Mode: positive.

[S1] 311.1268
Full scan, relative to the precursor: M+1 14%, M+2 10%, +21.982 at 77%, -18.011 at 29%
[90.055,6] <C3H8NO2+>
[92.017,3]
[100.076,2]
[110.027,16] <C2H8NO2S+>
[116.094,2]
[134.027,20] <C4H8NO2S+>
[152.038,3]
[163.054,9] <C5H11N2O2S+>
[181.064,100] <C5H13N2O3S+>
[202.107,3]
[293.116,26] <C11H21N2O5S+>
Annotation: C11H23N2O6S+; most likely C11H22N2O6S as [M+H]+. No structure assigned. Retention time: 3.6 min. Collision energy 32.
Ranked candidates for C11H22N2O6S [M+H]+: CC(C)(CO)C(O)C(=O)NCCC(=O)NCCS(=O)O (in silico) 0.20 | not listed 0.80

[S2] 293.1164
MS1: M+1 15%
[62.903,3]
[70.066,4] <C4H8N+>
[84.044,8] <C4H6NO+>
[84.082,3] <C5H10N+>
[90.948,4]
[130.086,5] <C6H12NO2+>
[132.959,7] <C3HO4S+>
[136.077,8] <C8H10NO+>
[146.028,6] <C5H8NO2S+>
[157.111,11]
[158.974,4] <C5H3O4S+>
[160.062,5]
[160.094,7]
[163.054,6] <C5H11N2O2S+>
[176.984,4]
[184.098,8] <C9H14NO3+>
[189.100,7]
[191.047,7]
[202.108,4] <C9H16NO4+>
[202.964,5]
[213.124,9] <C10H17N2O3+>
[246.958,4]
[247.071,5]
[262.987,4]
[264.965,5]
[293.117,100] <C11H21N2O5S+ precursor>
Annotation: The ion is C11H21N2O5S+. This ion alone may not settle the call. Retention time: 3.7 min. Collision energy 32.

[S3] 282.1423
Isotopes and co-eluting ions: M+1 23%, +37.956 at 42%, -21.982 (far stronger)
[70.047,7]
[70.065,32] <C4H8N+>
[72.935,6]
[84.044,40] <C4H6NO+>
[84.081,9] <C5H10N+>
[86.096,9] <C5H12N+>
[107.049,11] <C7H7O+>
[110.072,18] <C5H8N3+>
[112.087,7] <C5H10N3+>
[113.973,7]
[120.080,17] <C8H10N+>
[136.076,33] <C8H10NO+>
[151.049,22] <C5H8N2NaO2+>
[152.032,11] <C5H7NNaO3+>
[166.855,7]
[169.058,45] <C5H10N2NaO3+>
[253.881,17]
[256.134,8]
[266.020,16]
[267.086,22]
[268.002,14]
[268.984,9]
[282.143,100] <C11H21N3NaO4+ precursor>
Annotation: C11H21N3NaO4+; most likely C11H21N3O4 as [M+Na]+. No structure assigned. This ion alone may not settle the call. Retention time: 3.7 min. Collision energy 32.

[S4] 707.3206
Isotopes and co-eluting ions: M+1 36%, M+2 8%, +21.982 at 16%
[72.081,45] <C4H10N+>
[74.060,12] <C3H8NO+>
[84.044,52] <C4H6NO+>
[101.071,10] <C4H9N2O+>
[102.055,33] <C4H8NO2+>
[129.066,94] <C5H9N2O2+>
[147.076,20] <C5H11N2O3+>
[159.112,20] <C7H15N2O2+>
[161.092,10] <C6H13N2O3+>
[163.071,12] <C5H11N2O4+>
[171.077,30] <C7H11N2O3+>
[187.108,17] <C8H15N2O3+>
[189.086,11] <C7H13N2O4+>
[195.076,20] <C9H11N2O3+>
[212.102,29] <C7H12N6O2+•>
[222.090,12]
[223.071,19]
[240.098,100] <C10H14N3O4+>
[241.082,15] <C10H13N2O5+>
[258.108,51]
[270.144,26] <C12H20N3O4+>
[323.137,15] <C15H15N8O+>
[324.115,12] <C9H18N5O8+>
[341.146,43]
[359.154,17]
[366.140,9]
[382.170,10] <C15H28NO10+>
[392.157,55]
[410.169,46] <C19H26N2O8+•>
[428.177,29]
[446.186,11] <C16H32NO13+>
[450.219,13]
[481.243,10]
[509.236,38]
[527.248,45]
[545.254,21]
Annotation: C27H47N8O14+; most likely C27H46N8O14 as [M+H]+. No structure assigned. Retention time: 3.7 min. Collision energy 32.

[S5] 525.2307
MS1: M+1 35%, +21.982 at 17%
[60.045,43] <C2H6NO+>
[83.061,14] <C4H7N2+>
[84.044,35] <C4H6NO+>
[101.071,68] <C4H9N2O+>
[105.066,86] <C3H9N2O2+>
[110.072,4]
[126.056,5] <C6H8NO2+>
[129.066,11] <C5H9N2O2+>
[136.076,30] <C8H10NO+>
[154.050,4]
[164.034,10] <C8H6NO3+>
[165.055,13] <C9H9O3+>
[181.061,28] <C8H9N2O3+>
[182.081,36] <C9H12NO3+>
[188.104,6]
[198.087,7] <C8H12N3O3+>
[199.072,15]
[212.102,3]
[216.098,95] <C8H14N3O4+>
[233.126,9]
[240.100,10]
[246.124,5] <C13H16N3O2+>
[247.107,34] <C13H15N2O3+>
[257.123,3]
[280.092,3]
[292.129,100] <C14H18N3O4+>
[293.113,77] <C14H17N2O5+>
[293.188,4]
[309.120,3]
[310.140,71] <C14H20N3O5+>
[327.130,12] <C13H19N4O6+>
[344.156,34] <C13H22N5O6+>
[404.145,5] <C19H22N3O7+>
[420.193,3]
[508.206,5] <C22H30N5O9+>
[525.230,5] <C22H33N6O9+ precursor>
Annotation: C22H33N6O9+; most likely C22H32N6O9 as [M+H]+. No structure assigned. Retention time: 3.7 min. Collision energy 32.
Ranked candidates for C22H32N6O9 [M+H]+: NC(=O)CCC(NC(=O)C(N)CO)C(=O)NC(CCC(N)=O)C(=O)NC(Cc1ccc(O)cc1)C(=O)O (in silico) 0.21 | not listed 0.79

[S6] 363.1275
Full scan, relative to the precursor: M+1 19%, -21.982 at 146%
[60.045,1]
[68.067,1]
[70.065,1]
[84.044,2] <C4H6NO+>
[84.080,2] <C5H10N+>
[88.040,1]
[110.071,5] <C5H8N3+>
[120.081,4] <C8H10N+>
[128.031,3] <C3H7NNaO3+>
[129.036,1]
[129.103,1]
[136.087,2] <C7H10N3+>
[138.053,3] <C5H9NNaO2+>
[152.032,2] <C5H7NNaO3+>
[164.080,1]
[220.069,3] <C8H11N3NaO3+>
[230.097,2]
[248.066,7] <C11H13NaO5+•>
[249.048,7] <C9H10N2NaO5+>
[258.090,2]
[263.064,1]
[266.008,1]
[266.075,37] <C9H13N3NaO5+>
[275.093,1]
[276.104,4]
[318.107,3] <C13H17N3NaO5+>
[345.124,2]
[345.672,1]
[346.102,10] <C14H17N3NaO6+>
[363.129,100] <C14H20N4NaO6+ precursor>
Annotation: C14H20N4NaO6+; most likely C14H20N4O6 as [M+Na]+. No structure assigned. Retention time: 3.7 min. Collision energy 32.
Ranked candidates for C14H20N4O6 [M+Na]+: NC(=O)CC(NC(=O)C1CCC(=O)N1)C(=O)N1CCCC1C(=O)O (in silico) 0.13 | not listed 0.87

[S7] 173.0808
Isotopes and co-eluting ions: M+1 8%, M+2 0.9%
[85.028,100] <C4H5O2+>
[159.013,13]
Annotation: The ion is C8H13O4+. May be an in-source fragment. Retention time: 3.7 min. Collision energy 32.

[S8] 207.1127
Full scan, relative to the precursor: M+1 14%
[60.045,7] <C2H6NO+>
[70.029,7] <C3H4NO+>
[87.055,67] <C3H7N2O+>
[105.070,10] <C8H9+>
[115.054,2]
[117.070,7] <C9H9+>
[119.072,5]
[120.081,89] <C8H10N+>
[132.081,3]
[133.065,3]
[134.097,12] <C9H12N+>
[144.081,92] <C10H10N+>
[146.096,7] <C10H12N+>
[162.091,100] <C10H12NO+>
[207.113,73] <C11H15N2O2+ precursor>
Annotation: The ion is C11H15N2O2+. May be an in-source fragment. Retention time: 3.7 min. Collision energy 32.

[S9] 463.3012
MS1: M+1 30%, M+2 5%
[60.081,4]
[85.028,31] <C4H5O2+>
[144.102,2]
[173.081,11] <C8H13O4+>
[232.154,100] <C11H22NO4+>
Annotation: The ion is C22H43N2O8+. Retention time: 3.7 min. Collision energy 32.

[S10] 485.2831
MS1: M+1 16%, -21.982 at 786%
[70.066,14] <C4H8N+>
[72.081,47] <C4H10N+>
[84.045,35] <C4H6NO+>
[84.081,20] <C5H10N+>
[86.097,17] <C5H12N+>
[88.080,14]
[110.071,81]
[129.102,31] <C6H13N2O+>
[151.118,15]
[159.075,17] <C4H12N2NaO3+>
[195.062,100] <C5H11N2O6+>
[254.137,81] <C11H21NNaO4+>
[302.785,23]
Annotation: The ion is C22H42N2NaO8+. Retention time: 3.8 min. Collision energy 32.

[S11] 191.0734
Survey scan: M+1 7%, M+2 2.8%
[62.990,4]
[71.049,100] <C4H7O+>
[77.006,3]
[78.985,31] <CH3O2S+>
[79.054,4]
[81.070,4]
[93.001,8] <C2H5O2S+>
[95.016,2]
[96.995,36] <CH5O3S+>
[103.021,7] <C4H7OS+>
[105.000,3]
[108.995,21] <C2H5O3S+>
[111.011,29] <C2H7O3S+>
[115.021,2]
[117.000,9] <C4H5O2S+>
[119.016,10] <C4H7O2S+>
[121.032,4] <C4H9O2S+>
[123.011,6] <C3H7O3S+>
[131.016,26] <C5H7O2S+>
[133.032,90] <C5H9O2S+>
[135.010,5]
[137.027,23] <C4H9O3S+>
[144.958,2]
[145.032,4]
[147.049,2]
[149.027,29] <C5H9O3S+>
[158.040,2]
[159.047,44] <C7H11O2S+>
[159.077,2]
[161.062,5] <C7H13O2S+>
[167.038,11]
[173.064,5] <C8H13O2S+>
[191.073,23] <C8H15O3S+ precursor>
Annotation: The ion is best explained as C8H15O3S+. Retention time: 3.8 min. Collision energy 32.

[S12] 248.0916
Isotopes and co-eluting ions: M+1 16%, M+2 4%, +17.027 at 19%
[107.049,2]
[119.049,9] <C8H7O+>
[123.044,17] <C7H7O2+>
[136.076,3]
[146.060,2]
[147.044,8] <C9H7O2+>
[165.055,16] <C9H9O3+>
[200.071,4]
[202.086,100] <C12H12NO2+>
[220.097,3]
[231.066,5]
[248.091,17] <C13H14NO4+ precursor>
Annotation: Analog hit: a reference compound | O=C(O)C(Cc1ccc(O)cc1)Nc1ccc(O)cc1 | [M+H]+ | delta -26.0157 | -C2H2. 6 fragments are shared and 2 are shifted. So [M+H]+ of C13H13NO4. Reads as C2H2 fewer. The link is tentative. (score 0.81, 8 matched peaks). Retention time: 3.8 min. Collision energy 32.

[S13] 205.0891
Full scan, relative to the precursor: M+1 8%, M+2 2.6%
[55.054,3]
[62.990,3]
[71.049,11] <C4H7O+>
[77.005,9] <C2H5OS+>
[78.985,8] <CH3O2S+>
[91.021,5] <C3H7OS+>
[93.000,33] <C2H5O2S+>
[95.016,10] <C2H7O2S+>
[96.995,9] <CH5O3S+>
[107.016,14] <C3H7O2S+>
[108.996,10] <C2H5O3S+>
[109.032,9] <C3H9O2S+>
[111.011,100] <C2H7O3S+>
[117.037,16] <C5H9OS+>
[119.016,7] <C4H7O2S+>
[120.995,6] <C3H5O3S+>
[123.010,6] <C3H7O3S+>
[125.027,89] <C3H9O3S+>
[131.016,16] <C5H7O2S+>
[133.032,28] <C5H9O2S+>
[135.048,4] <C5H11O2S+>
[137.027,13] <C4H9O3S+>
[145.031,22] <C6H9O2S+>
[147.047,17] <C6H11O2S+>
[149.026,7] <C5H9O3S+>
[151.042,37] <C5H11O3S+>
[158.039,13]
[159.048,3]
[163.042,78] <C6H11O3S+>
[172.988,5]
[173.063,61] <C8H13O2S+>
[175.078,7] <C8H15O2S+>
[181.053,19]
[187.001,4]
[190.997,7]
[205.090,34] <C9H17O3S+ precursor>
Annotation: The ion is best explained as C9H17O3S+. Retention time: 3.8 min. Collision energy 32.

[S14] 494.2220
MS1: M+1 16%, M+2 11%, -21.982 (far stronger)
[54.910,3]
[54.916,2]
[56.049,1]
[70.065,7] <C4H8N+>
[72.080,2]
[84.044,4] <C4H6NO+>
[84.081,4] <C5H10N+>
[86.096,3] <C5H12N+>
[101.071,2]
[110.072,12] <C5H8N3+>
[129.103,3] <C6H13N2O+>
[136.075,1]
[143.117,1]
[151.048,5] <C5H8N2NaO2+>
[151.082,1]
[156.026,6]
[157.098,1]
[181.062,1]
[187.147,4]
[188.148,1]
[246.121,2]
[255.095,3] <C9H16N2NaO5+>
[261.132,4] <C11H18N4NaO2+>
[262.116,28] <C11H17N3NaO3+>
[279.145,2]
[280.125,4] <C8H18N5O6+>
[305.158,5]
[359.135,2] <C17H19N4O5+>
[377.143,9] <C15H22N4NaO6+>
[395.154,51] <C15H24N4NaO7+>
[476.216,1]
[494.222,100] <C20H33N5NaO8+ precursor>
Annotation: C20H33N5NaO8+; most likely C20H33N5O8 as [M+Na]+. No structure assigned. Retention time: 3.8 min. Collision energy 32.
Ranked candidates for C20H33N5O8 [M+Na]+: CC(C)C(NC(=O)C(CC(=O)O)NC(=O)C(CCCCN)NC(=O)C1CCC(=O)N1)C(=O)O (in silico) 0.13 | not listed 0.87

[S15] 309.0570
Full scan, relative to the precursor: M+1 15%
[70.065,17] <C4H8N+>
[74.006,26] <C2H4NS+>
[84.081,8] <C5H10N+>
[116.071,100] <C5H10NO2+>
[125.071,4]
[130.049,5] <C5H8NO3+>
[166.000,24] <C4H8NO2S2+>
[170.081,4]
[200.037,35] <C8H10NO3S+>
[217.063,26]
[218.867,12]
[227.260,4]
[246.026,8] <C9H12NO3S2+>
[258.862,4]
[274.018,6]
[309.060,40] <C10H17N2O5S2+ precursor>
Annotation: C10H17N2O5S2+; most likely C10H16N2O5S2 as [M+H]+. No structure assigned. Likely class: Carboxylic acids and derivatives. Retention time: 3.8 min. Collision energy 32.
Ranked candidates for C10H16N2O5S2 [M+H]+: NC(CSSCC(=O)O)C(=O)N1CCCC1C(=O)O (in silico) 0.22 | not listed 0.78

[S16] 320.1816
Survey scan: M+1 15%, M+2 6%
[60.045,5] <C2H6NO+>
[69.070,3]
[74.060,3]
[86.096,100] <C5H12N+>
[102.055,3]
[110.071,3]
[120.066,22] <C4H10NO3+>
[130.051,3]
[155.119,3]
[171.077,26] <C7H11N2O3+>
[173.128,31] <C8H17N2O2+>
[189.087,22] <C7H13N2O4+>
[201.123,44] <C9H17N2O3+>
[207.097,41] <C7H15N2O5+>
[284.160,20] <C13H22N3O4+>
[302.169,3]
Annotation: C13H26N3O6+; most likely C13H25N3O6 as [M+H]+. No structure assigned. Retention time: 3.9 min. Collision energy 32.
Ranked candidates for C13H25N3O6 [M+H]+: Leu-Ser-Thr, CC(C)CC(N)C(=O)NC(CO)C(=O)NC(C(=O)O)C(C)O 0.21 | Ile-Ser-Thr, CCC(C)C(N)C(=O)NC(CO)C(=O)NC(C(=O)O)C(C)O 0.04 | not listed 0.75

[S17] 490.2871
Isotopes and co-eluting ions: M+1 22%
[74.060,5] <C3H8NO+>
[84.081,33] <C5H10N+>
[101.071,2]
[101.107,2]
[102.055,3]
[129.102,100] <C6H13N2O+>
[140.071,8] <C7H10NO2+>
[147.113,6] <C6H15N2O2+>
[168.066,4] <C8H10NO3+>
[185.092,3]
[203.103,14] <C8H15N2O4+>
[231.098,8] <C9H15N2O5+>
[240.134,9] <C11H18N3O3+>
[243.171,7] <C12H23N2O3+>
[260.197,40] <C12H26N3O3+>
[359.193,4] <C15H27N4O6+>
[377.203,3]
[472.276,3]
[490.287,48] <C21H40N5O8+ precursor>
Annotation: C21H40N5O8+; most likely C21H39N5O8 as [M+H]+. No structure assigned. Retention time: 3.9 min. Collision energy 32.
Ranked candidates for C21H39N5O8 [M+H]+: CC(C)CC(NC(=O)C(CCCCN)NC(=O)C(CCC(=O)O)NC(=O)C(N)C(C)O)C(=O)O (in silico) 0.10 | CCC(C)C(NC(=O)C(CCCCN)NC(=O)C(CCC(=O)O)NC(=O)C(N)C(C)O)C(=O)O (in silico) 0.03 | not listed 0.87

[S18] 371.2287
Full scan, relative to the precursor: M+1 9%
[84.044,4]
[84.081,22] <C5H10N+>
[86.096,6] <C5H12N+>
[129.102,100] <C6H13N2O+>
[132.102,3]
[139.087,4] <C7H11N2O+>
[195.113,3]
[222.124,11] <C11H16N3O2+>
[223.108,4] <C11H15N2O3+>
[240.134,42] <C11H18N3O3+>
[258.145,12] <C11H20N3O4+>
[270.181,4]
[353.218,3]
[371.229,48] <C17H31N4O5+ precursor>
Annotation: The ion is C17H31N4O5+. Retention time: 3.9 min. Collision energy 32.

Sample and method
MS platform: Thermo Q Exactive HF-X Orbitrap
Preparation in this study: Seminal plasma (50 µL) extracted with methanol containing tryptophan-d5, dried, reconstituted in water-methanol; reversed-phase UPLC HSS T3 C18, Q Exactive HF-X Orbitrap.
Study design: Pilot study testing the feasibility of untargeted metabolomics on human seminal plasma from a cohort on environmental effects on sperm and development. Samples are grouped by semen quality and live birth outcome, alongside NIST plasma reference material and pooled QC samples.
Run type: pooled QC
Sample metadata: material: Seminal plasma; chromatography: Reversed phase; Acquity UPLC HSS T3 C18 (100 x 2.1mm, 1.8um)
Data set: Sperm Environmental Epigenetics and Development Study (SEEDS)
